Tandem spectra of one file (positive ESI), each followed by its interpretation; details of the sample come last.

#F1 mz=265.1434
(265.1443,471) "C15H21O4+ (precursor)"
(247.1331,274) "C15H19O3+"
(233.1165,421)
(219.1381,437) "C14H19O2+"
(215.1069,196) "C14H15O2+"
(205.1221,999) "C13H17O2+"
(205.0869,512) "C12H13O3+"
(201.1272,254) "C14H17O+"
(191.1067,534) "C12H15O2+"
(191.0702,252) "C11H11O3+"
(187.1123,549) "C13H15O+"
(177.1276,265) "C12H17O+"
(177.0909,478) "C11H13O2+"
(173.1330,315) "C13H17+"
(173.0959,360) "C12H13O+"
(163.1116,311) "C11H15O+"
(163.0752,362) "C10H11O2+"
(161.0958,200) "C11H13O+"
(159.1166,545) "C12H15+"
(159.0803,363) "C11H11O+"
(149.0962,283) "C10H13O+"
(149.0595,227) "C9H9O2+"
(145.1013,557) "C11H13+"
(145.0647,228) "C10H9O+"
(135.0807,263) "C9H11O+"
(133.1012,302) "C10H13+"
(131.0859,377) "C10H11+"
(123.0802,217) "C8H11O+"
(121.1013,292) "C9H13+"
(121.0647,274) "C8H9O+"
(119.0856,443) "C9H11+"
(109.0649,214) "C7H9O+"
(107.0857,278) "C8H11+"
(95.0858,261) "C7H11+"
(93.0701,204) "C7H9+"
(69.0341,193) "C4H5O+"
What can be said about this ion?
Composition C15H21O4+; not identified further. Confidence 1.00. It comes off at 435 s.

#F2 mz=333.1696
(333.1690,999) "C19H25O5+ (precursor)"
(315.1960,296)
(315.1607,317) "C19H23O4+"
(287.1643,404) "C18H23O3+"
(273.1487,460) "C17H21O3+"
(273.1122,463) "C16H17O4+"
(269.1534,326) "C18H21O2+"
(259.1330,340) "C16H19O3+"
(255.1378,453) "C17H19O2+"
(241.1209,335)
(227.1441,453) "C16H19O+"
(227.1067,390) "C15H15O2+"
(213.1277,464) "C15H17O+"
(213.0913,352) "C14H13O2+"
(199.1480,267) "C15H19+"
(199.1119,465) "C14H15O+"
(187.1118,267) "C13H15O+"
(185.1326,421) "C14H17+"
(185.0959,390) "C13H13O+"
(173.0963,294) "C12H13O+"
(171.1169,331) "C13H15+"
(161.0961,263) "C11H13O+"
(159.1171,326) "C12H15+"
(159.0806,284) "C11H11O+"
(157.1014,447) "C12H13+"
(147.0808,264) "C10H11O+"
(145.1007,418) "C11H13+"
(143.0854,273) "C11H11+"
(133.1014,292) "C10H13+"
(119.0857,410) "C9H11+"
(109.0652,277) "C7H9O+"
(107.0859,392) "C8H11+"
(105.0703,292) "C8H9+"
(95.0858,302) "C7H11+"
(93.0704,299) "C7H9+"
(81.0704,277) "C6H9+"
Annotation?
Composition C19H25O5+; not identified further. Confidence 1.00. It comes off at 438 s.

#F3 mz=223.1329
(223.1334,440) "C13H19O3+ (precursor)"
(208.1251,88)
(205.1219,221) "C13H17O2+"
(195.1175,116)
(191.1067,627) "C12H15O2+"
(191.0711,113)
(181.1018,114)
(177.1279,142) "C12H17O+"
(177.0913,110) "C11H13O2+"
(167.0703,111) "C9H11O3+"
(165.0909,259) "C10H13O2+"
(163.1118,999) "C11H15O+"
(163.0760,321) "C10H11O2+"
(159.1169,163) "C12H15+"
(153.0547,125) "C8H9O3+"
(149.0964,377) "C10H13O+"
(149.0601,163) "C9H9O2+"
(145.1011,279) "C11H13+"
(137.0960,122) "C9H13O+"
(135.1169,398) "C10H15+"
(135.0803,296) "C9H11O+"
(131.0860,107) "C10H11+"
(123.0805,112) "C8H11O+"
(121.1012,322) "C9H13+"
(121.0653,178) "C8H9O+"
(119.0857,163) "C9H11+"
(109.1015,127) "C8H13+"
(109.0652,123) "C7H9O+"
(107.0858,376) "C8H11+"
(105.0704,158) "C8H9+"
(95.0860,172) "C7H11+"
(93.0703,223) "C7H9+"
(85.0291,284) "C4H5O2+"
(81.0704,91) "C6H9+"
(79.0550,123) "C6H7+"
(69.0705,86) "C5H9+"
Best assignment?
Composition C13H19O3+; not identified further. Confidence 1.00. It comes off at 439 s.

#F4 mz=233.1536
(233.1534,999) "C15H21O2+ (precursor)"
(215.1427,127) "C15H19O+"
(215.1068,158)
(205.1222,248) "C13H17O2+"
(201.0903,80)
(191.1063,102) "C12H15O2+"
(191.0707,74)
(187.1478,151) "C14H19+"
(187.1120,194) "C13H15O+"
(177.0915,84) "C11H13O2+"
(175.1118,139) "C12H15O+"
(173.1325,340) "C13H17+"
(173.0961,360) "C12H13O+"
(173.0596,86)
(163.1118,84) "C11H15O+"
(159.1169,296) "C12H15+"
(159.0808,192) "C11H11O+"
(149.0958,81) "C10H13O+"
(149.0597,277) "C9H9O2+"
(147.1169,161) "C11H15+"
(145.1013,348) "C11H13+"
(145.0649,100) "C10H9O+"
(135.0809,76) "C9H11O+"
(133.1012,93) "C10H13+"
(133.0651,71) "C9H9O+"
(131.0857,193) "C10H11+"
(121.1011,78) "C9H13+"
(121.0649,95) "C8H9O+"
(119.0859,155) "C9H11+"
(117.0702,96) "C9H9+"
(109.0648,103) "C7H9O+"
(107.0859,78) "C8H11+"
(105.0703,123) "C8H9+"
(83.0497,510) "C5H7O+"
(81.0705,83) "C6H9+"
(69.0340,80) "C4H5O+"
Identity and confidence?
Composition C15H21O2+; not identified further. Confidence 1.00. It comes off at 440 s.

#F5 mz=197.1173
(197.1169,999) "C11H17O3+ (precursor)"
(182.1100,54)
(179.1069,74) "C11H15O2+"
(169.1009,90)
(169.0648,22)
(168.0780,45) "C9H12O3+•"
(165.0910,38) "C10H13O2+"
(161.0959,45) "C11H13O+"
(155.0854,59)
(154.0775,29)
(151.1122,64) "C10H15O+"
(147.0802,33) "C10H11O+"
(141.0695,31)
(137.0960,86) "C9H13O+"
(137.0597,223) "C8H9O2+"
(135.1163,20) "C10H15+"
(133.1012,57) "C10H13+"
(127.0388,50) "C6H7O3+"
(125.0599,117) "C7H9O2+"
(123.0806,85) "C8H11O+"
(123.0446,28) "C7H7O2+"
(119.0859,94) "C9H11+"
(109.1017,91) "C8H13+"
(109.0649,64) "C7H9O+"
(107.0856,45) "C8H11+"
(105.0701,57) "C8H9+"
(95.0860,78) "C7H11+"
(95.0494,31) "C6H7O+"
(93.0701,41) "C7H9+"
(91.0546,22) "C7H7+"
(81.0703,43) "C6H9+"
(69.0704,25) "C5H9+"
(67.0546,33) "C5H7+"
(59.0499,23) "C3H7O+"
(57.0705,25) "C4H9+"
(55.0549,31) "C4H7+"
Identity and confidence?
Composition C11H17O3+; not identified further. Confidence 1.00. It comes off at 445 s.

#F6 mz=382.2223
(365.1964,138) "C20H29O6+"
(347.1864,576) "C20H27O5+"
(347.1445,60)
(329.1746,62)
(319.1917,165) "C19H27O4+"
(319.1531,71)
(301.1801,198) "C19H25O3+"
(291.1963,157) "C18H27O3+"
(283.1681,77)
(273.1847,173) "C18H25O2+"
(255.1745,82) "C18H23O+"
(245.1166,51)
(221.1173,55) "C13H17O3+"
(218.8900,132)
(217.1234,72) "C14H17O2+"
(213.0901,55)
(203.1061,52)
(195.1383,92) "C12H19O2+"
(193.1228,57) "C12H17O2+"
(189.0930,44)
(165.0542,47) "C9H9O3+"
(159.1174,42) "C12H15+"
(157.1008,58) "C12H13+"
(151.0761,42) "C9H11O2+"
(147.1166,78) "C11H15+"
(139.0752,60) "C8H11O2+"
(137.0604,43) "C8H9O2+"
(125.0595,106) "C7H9O2+"
(121.0647,46) "C8H9O+"
(119.0858,57) "C9H11+"
(109.1014,42) "C8H13+"
(107.0859,52) "C8H11+"
(93.0707,50) "C7H9+"
(81.0703,50) "C6H9+"
(74.0970,999)
(57.0706,134) "C4H9+"
What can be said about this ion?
Composition C20H32NO6+; not identified further. Confidence 1.00. It comes off at 447 s.

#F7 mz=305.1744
(305.1741,999) "C18H25O4+ (precursor)"
(287.1641,398) "C18H23O3+"
(273.1120,327)
(259.1691,470) "C17H23O2+"
(259.1333,298) "C16H19O3+"
(245.1535,419) "C16H21O2+"
(245.1179,502) "C15H17O3+"
(231.1004,342)
(227.1429,342) "C16H19O+"
(227.1065,352) "C15H15O2+"
(217.1218,322)
(213.0910,280)
(203.1065,416) "C13H15O2+"
(199.1117,437) "C14H15O+"
(189.0910,248) "C12H13O2+"
(187.1119,254) "C13H15O+"
(185.1317,390)
(185.0964,519) "C13H13O+"
(175.1121,301) "C12H15O+"
(173.0958,420) "C12H13O+"
(171.1169,521) "C13H15+"
(161.0961,307) "C11H13O+"
(159.1161,346)
(157.1013,497) "C12H13+"
(149.0959,237) "C10H13O+"
(147.0805,347) "C10H11O+"
(145.1013,319) "C11H13+"
(143.0856,276) "C11H11+"
(135.0807,264) "C9H11O+"
(133.1012,252) "C10H13+"
(131.0862,273) "C10H11+"
(121.0651,437) "C8H9O+"
(119.0859,379) "C9H11+"
(107.0858,332) "C8H11+"
(105.0704,271) "C8H9+"
(93.0704,286) "C7H9+"
Which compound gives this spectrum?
Composition C18H25O4+; not identified further. Confidence 1.00. It comes off at 449 s.

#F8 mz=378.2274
(360.2212,51)
(285.1845,61)
(189.0907,80) "C12H13O2+"
(175.1117,54) "C12H15O+"
(165.0912,858) "C10H13O2+"
(163.1115,221) "C11H15O+"
(161.0975,65)
(157.1010,67) "C12H13+"
(156.1387,67) "C9H18NO+"
(145.1011,43) "C11H13+"
(140.1068,95) "C8H14NO+"
(139.1115,243) "C9H15O+"
(137.0962,245) "C9H13O+"
(135.1173,77) "C10H15+"
(135.0805,47) "C9H11O+"
(133.1012,93) "C10H13+"
(133.0645,47) "C9H9O+"
(123.0807,165) "C8H11O+"
(121.1014,290) "C9H13+"
(119.0858,58) "C9H11+"
(109.1012,48) "C8H13+"
(107.0859,316) "C8H11+"
(102.0547,54) "C4H8NO2+"
(97.0651,43) "C6H9O+"
(95.0861,299) "C7H11+"
(95.0496,999) "C6H7O+"
(93.0702,206) "C7H9+"
(81.0704,89) "C6H9+"
(79.0549,47) "C6H7+"
(74.0970,738) "C4H12N+"
(71.0498,50) "C4H7O+"
(69.0703,47) "C5H9+"
(69.0341,76) "C4H5O+"
(67.0549,66) "C5H7+"
(57.0706,50) "C4H9+"
(55.0548,44) "C4H7+"
Identity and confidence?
Composition C21H32NO5+; not identified further. Confidence 1.00. It comes off at 453 s.

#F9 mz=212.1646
(212.1646,952) "C12H22NO2+ (precursor)"
(184.1697,191)
(167.1431,298) "C11H19O+"
(166.1591,999) "C11H20N+"
(159.1167,112) "C12H15+"
(149.1326,877) "C11H17+"
(135.1171,70) "C10H15+"
(128.1074,71)
(125.1329,82) "C9H17+"
(125.0964,64) "C8H13O+"
(123.1170,61) "C9H15+"
(121.1012,197) "C9H13+"
(114.0917,150) "C6H12NO+"
(111.0808,179) "C7H11O+"
(110.0971,64) "C7H12N+"
(109.1015,154) "C8H13+"
(107.0859,360) "C8H11+"
(100.0761,175)
(97.1015,117) "C7H13+"
(97.0653,247) "C6H9O+"
(96.0814,58) "C6H10N+"
(95.0860,223) "C7H11+"
(93.0704,490) "C7H9+"
(86.0607,107)
(85.0654,75) "C5H9O+"
(83.0861,810) "C6H11+"
(81.0705,462) "C6H9+"
(79.0547,111) "C6H7+"
(72.0815,69)
(71.0860,70) "C5H11+"
(71.0498,88) "C4H7O+"
(69.0705,697) "C5H9+"
(67.0549,295) "C5H7+"
(58.0658,144)
(57.0706,193) "C4H9+"
(55.0549,183) "C4H7+"
Identity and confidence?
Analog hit: Dodecanedioic acid | O=C(O)CCCCCCCCCCC(=O)O | [M+H-H2O]+ | delta -0.9840 | +HN -O. Ion formula C12H22NO2+. Most simply O replaced by NH (such as acid to amide), position undetermined. Treat the relationship as a lead only. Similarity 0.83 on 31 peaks. It comes off at 457 s.

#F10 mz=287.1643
(287.1644,999) "C18H23O3+ (precursor)"
(269.1545,271) "C18H21O2+"
(269.1182,144)
(245.1529,222)
(241.1583,211)
(241.1232,226) "C16H17O2+"
(227.1433,334) "C16H19O+"
(227.1067,392) "C15H15O2+"
(213.1273,268) "C15H17O+"
(213.0913,209) "C14H13O2+"
(205.1221,331) "C13H17O2+"
(203.1432,190) "C14H19O+"
(199.1484,193) "C15H19+"
(199.1116,396) "C14H15O+"
(191.0701,164) "C11H11O3+"
(189.0914,185) "C12H13O2+"
(187.1117,221) "C13H15O+"
(185.1328,278) "C14H17+"
(185.0960,253) "C13H13O+"
(183.1173,181) "C14H15+"
(173.0960,175) "C12H13O+"
(171.1171,258) "C13H15+"
(171.0806,154) "C12H11O+"
(161.0964,158) "C11H13O+"
(157.1012,379) "C12H13+"
(147.0805,162) "C10H11O+"
(145.1013,181) "C11H13+"
(143.0856,239) "C11H11+"
(133.1011,162) "C10H13+"
(131.0860,180) "C10H11+"
(119.0857,252) "C9H11+"
(109.0651,157) "C7H9O+"
(105.0705,161) "C8H9+"
(95.0860,149) "C7H11+"
(85.0289,297) "C4H5O2+"
(83.0496,543) "C5H7O+"
Which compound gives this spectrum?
Composition C18H23O3+; not identified further. Confidence 0.99. It comes off at 458 s.

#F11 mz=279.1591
(279.1627,115) "C16H23O4+ (precursor)"
(264.1149,111)
(249.0920,159)
(247.1328,135) "C15H19O3+"
(233.1542,137) "C15H21O2+"
(229.1225,103) "C15H17O2+"
(219.8125,104)
(219.1373,206)
(219.1002,273)
(205.1203,169)
(205.0844,160)
(201.1269,133)
(201.0909,179) "C13H13O2+"
(191.1058,187)
(187.1125,189) "C13H15O+"
(177.1273,110) "C12H17O+"
(177.0912,165) "C11H13O2+"
(173.1326,157) "C13H17+"
(173.0960,252) "C12H13O+"
(163.0755,100) "C10H11O2+"
(159.1173,268) "C12H15+"
(159.0803,200) "C11H11O+"
(157.1013,103) "C12H13+"
(147.1171,99) "C11H15+"
(145.1013,208) "C11H13+"
(137.0600,219) "C8H9O2+"
(135.0805,152) "C9H11O+"
(133.1013,125) "C10H13+"
(131.0856,121) "C10H11+"
(121.1013,119) "C9H13+"
(121.0649,121) "C8H9O+"
(119.0858,134) "C9H11+"
(105.0700,128) "C8H9+"
(97.0653,999) "C6H9O+"
(83.0497,107) "C5H7O+"
(81.0704,120) "C6H9+"
Best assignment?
Composition C16H23O4+; not identified further. Confidence 1.00. It comes off at 460 s.

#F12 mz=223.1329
(223.1326,130) "C13H19O3+ (precursor)"
(218.8980,43)
(208.0882,31)
(205.1584,29)
(205.1219,58)
(195.1174,43)
(191.1067,749) "C12H15O2+"
(181.1014,38)
(177.1275,61) "C12H17O+"
(163.1118,999) "C11H15O+"
(163.0769,95)
(159.1166,65) "C12H15+"
(149.1323,37) "C11H17+"
(149.0961,151) "C10H13O+"
(149.0596,46) "C9H9O2+"
(145.1013,224) "C11H13+"
(137.0960,31)
(135.1169,621) "C10H15+"
(135.0806,137)
(131.0859,48) "C10H11+"
(123.0807,42)
(121.1014,237) "C9H13+"
(121.0648,87) "C8H9O+"
(119.0860,76) "C9H11+"
(117.0701,31) "C9H9+"
(109.1015,32)
(109.0648,50)
(107.0859,224) "C8H11+"
(105.0699,61) "C8H9+"
(95.0863,65) "C7H11+"
(93.0704,129) "C7H9+"
(83.0496,37)
(81.0703,37) "C6H9+"
(79.0547,39) "C6H7+"
(73.0652,34)
(69.0341,33)
What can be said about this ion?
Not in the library, but it fragments like 2-Methyl-3-methoxy-4-phenylbutyric acid (COC(Cc1ccccc1)C(C)C(=O)O) offset by +14.0157 = +CH2. Ion C13H19O3+, neutral C13H18O3. Treat the relationship as a lead only. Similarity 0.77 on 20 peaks. It comes off at 461 s.

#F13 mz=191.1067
(191.1065,999) "C12H15O2+ (precursor)"
(173.1323,78)
(173.0963,236) "C12H13O+"
(173.0594,71)
(167.9770,505)
(163.1118,600) "C11H15O+"
(163.0756,109) "C10H11O2+"
(159.0806,51) "C11H11O+"
(149.1322,45)
(149.0960,174) "C10H13O+"
(149.0595,87) "C9H9O2+"
(147.1164,76) "C11H15+"
(147.0800,48) "C10H11O+"
(145.1012,613) "C11H13+"
(145.0648,66) "C10H9O+"
(139.9822,406)
(135.1170,667) "C10H15+"
(135.0803,197) "C9H11O+"
(133.1012,76) "C10H13+"
(131.0857,386) "C10H11+"
(129.0702,45) "C10H9+"
(121.1015,279) "C9H13+"
(121.0651,179) "C8H9O+"
(119.0857,192) "C9H11+"
(117.0700,179) "C9H9+"
(116.9664,221)
(109.0648,62) "C7H9O+"
(107.0859,408) "C8H11+"
(105.0701,201) "C8H9+"
(95.0859,51) "C7H11+"
(93.0704,224) "C7H9+"
(91.0549,135) "C7H7+"
(83.0495,67) "C5H7O+"
(80.9454,70)
(79.0547,67) "C6H7+"
(69.0340,57) "C4H5O+"
What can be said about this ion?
Composition C12H15O2+; not identified further. Confidence 1.00. It comes off at 461 s.

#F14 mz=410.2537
(343.1531,37)
(302.2120,62) "C19H28NO2+"
(285.1866,105) "C19H25O2+"
(257.1914,42) "C18H25O+"
(243.1401,30)
(229.1589,28)
(221.1181,37)
(215.1431,98) "C15H19O+"
(203.1065,106) "C13H15O2+"
(189.0909,72) "C12H13O2+"
(179.1066,35)
(175.1122,73) "C12H15O+"
(173.0961,46) "C12H13O+"
(165.0910,93) "C10H13O2+"
(161.0963,97) "C11H13O+"
(159.0809,32)
(157.1013,79) "C12H13+"
(147.1174,27)
(140.1073,57) "C8H14NO+"
(135.0804,30)
(133.1012,51) "C10H13+"
(133.0654,29)
(123.0807,79) "C8H11O+"
(121.1008,39)
(119.0862,30)
(109.0654,50) "C7H9O+"
(107.0859,63) "C8H11+"
(105.0703,37)
(95.0859,180) "C7H11+"
(95.0496,61) "C6H7O+"
(93.0707,53) "C7H9+"
(81.0706,43) "C6H9+"
(76.0401,36)
(74.0970,999) "C4H12N+"
(67.0547,30)
(57.0707,102) "C4H9+"
What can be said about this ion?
Composition C22H36NO6+; not identified further. Confidence 0.99. It comes off at 467 s.

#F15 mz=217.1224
(217.1225,999) "C14H17O2+ (precursor)"
(199.1486,73)
(199.1123,202) "C14H15O+"
(199.0757,90)
(189.1273,348) "C13H17O+"
(189.0911,559) "C12H13O2+"
(185.0956,62)
(175.1122,156) "C12H15O+"
(175.0755,224) "C11H11O2+"
(173.1322,97) "C13H17+"
(173.0961,133) "C12H13O+"
(171.1166,348) "C13H15+"
(171.0805,256) "C12H11O+"
(161.1325,62) "C12H17+"
(161.0954,146)
(161.0598,70) "C10H9O2+"
(159.1172,68) "C12H15+"
(157.1011,390) "C12H13+"
(157.0650,71) "C11H9O+"
(156.0936,84) "C12H12+•"
(147.1167,78) "C11H15+"
(147.0804,201) "C10H11O+"
(145.1013,109) "C11H13+"
(143.0857,285) "C11H11+"
(142.0778,61) "C11H10+•"
(135.0805,81) "C9H11O+"
(133.1013,138) "C10H13+"
(133.0647,70) "C9H9O+"
(131.0857,149) "C10H11+"
(129.0704,145) "C10H9+"
(128.0621,60) "C10H8+•"
(119.0858,153) "C9H11+"
(117.0703,63) "C9H9+"
(107.0856,75) "C8H11+"
(105.0704,153) "C8H9+"
(91.0546,61) "C7H7+"
Which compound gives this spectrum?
Composition C14H17O2+; not identified further. Confidence 1.00. It comes off at 468 s.

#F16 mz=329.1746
(329.1739,999) "C20H25O4+ (precursor)"
(311.1636,210)
(311.1268,192)
(283.1690,359)
(283.1337,176) "C18H19O3+"
(269.1535,381) "C18H21O2+"
(269.1171,262) "C17H17O3+"
(265.1587,215) "C19H21O+"
(255.1377,232) "C17H19O2+"
(251.1440,283) "C18H19O+"
(241.1221,285) "C16H17O2+"
(237.1298,188)
(227.1067,238) "C15H15O2+"
(223.1114,312) "C16H15O+"
(213.0906,193) "C14H13O2+"
(211.1113,187)
(209.1323,195) "C16H17+"
(209.0963,176) "C15H13O+"
(199.1121,304) "C14H15O+"
(197.1331,202) "C15H17+"
(195.1170,232) "C15H15+"
(185.0960,229) "C13H13O+"
(183.1165,182) "C14H15+"
(173.0960,237) "C12H13O+"
(171.1165,192) "C13H15+"
(159.0806,198) "C11H11O+"
(157.1011,217) "C12H13+"
(145.1011,238) "C11H13+"
(143.0857,216) "C11H11+"
(131.0858,183) "C10H11+"
(121.1014,202) "C9H13+"
(119.0857,211) "C9H11+"
(107.0859,287) "C8H11+"
(105.0703,174) "C8H9+"
(95.0495,182) "C6H7O+"
(93.0704,215) "C7H9+"
Best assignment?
Composition C20H25O4+; not identified further. Confidence 0.99. It comes off at 469 s.

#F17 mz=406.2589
(406.2604,108) "C23H36NO5+ (precursor)"
(388.2484,99) "C23H34NO4+"
(360.2529,138)
(356.2227,226) "C22H30NO3+"
(328.2273,375) "C21H30NO2+"
(286.1442,116)
(246.1486,132) "C15H20NO2+"
(229.1948,115) "C17H25+"
(168.1020,128) "C9H14NO2+"
(161.1326,126) "C12H17+"
(159.1168,249) "C12H15+"
(154.0863,542) "C8H12NO2+"
(147.1170,78) "C11H15+"
(145.1013,132) "C11H13+"
(135.1170,80) "C10H15+"
(133.1013,289) "C10H13+"
(131.0860,79) "C10H11+"
(126.0551,460) "C6H8NO2+"
(121.1015,133) "C9H13+"
(119.0860,145) "C9H11+"
(114.0553,163) "C5H8NO2+"
(113.0962,241) "C7H13O+"
(112.0395,95) "C5H6NO2+"
(109.1015,92) "C8H13+"
(107.0860,104) "C8H11+"
(105.0702,126) "C8H9+"
(100.0397,476) "C4H6NO2+"
(98.0603,304) "C5H8NO+"
(97.1015,190) "C7H13+"
(96.0448,365) "C5H6NO+"
(95.0859,179) "C7H11+"
(85.0653,125) "C5H9O+"
(84.0449,94) "C4H6NO+"
(74.0971,999) "C4H12N+"
(69.0705,117) "C5H9+"
(55.0549,156) "C4H7+"
Annotation?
Composition C23H36NO5+; not identified further. Confidence 0.98. It comes off at 471 s.

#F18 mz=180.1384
(180.1382,999) "C11H18NO+ (precursor)"
(138.0914,28) "C8H12NO+"
(137.0836,212) "C8H11NO+•"
(135.0821,9)
(135.0540,10)
(134.1046,10)
(124.0758,239) "C7H10NO+"
(110.0604,23) "C6H8NO+"
(79.0548,9)
(56.0109,8)
What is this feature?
Composition C11H18NO+; not identified further. Confidence 1.00. It comes off at 475 s.

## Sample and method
Source given for the study: environmental samples
MS platform: Q Exactive HF
Study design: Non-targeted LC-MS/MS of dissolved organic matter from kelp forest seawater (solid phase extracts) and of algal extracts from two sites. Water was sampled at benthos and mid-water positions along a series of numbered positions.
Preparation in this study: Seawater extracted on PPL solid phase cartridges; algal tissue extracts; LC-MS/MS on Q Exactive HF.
Run details: material: seawater dissolved organic matter; setting: kelp forest site 1; extract: PPL solid phase extraction; water position: Benthos
Data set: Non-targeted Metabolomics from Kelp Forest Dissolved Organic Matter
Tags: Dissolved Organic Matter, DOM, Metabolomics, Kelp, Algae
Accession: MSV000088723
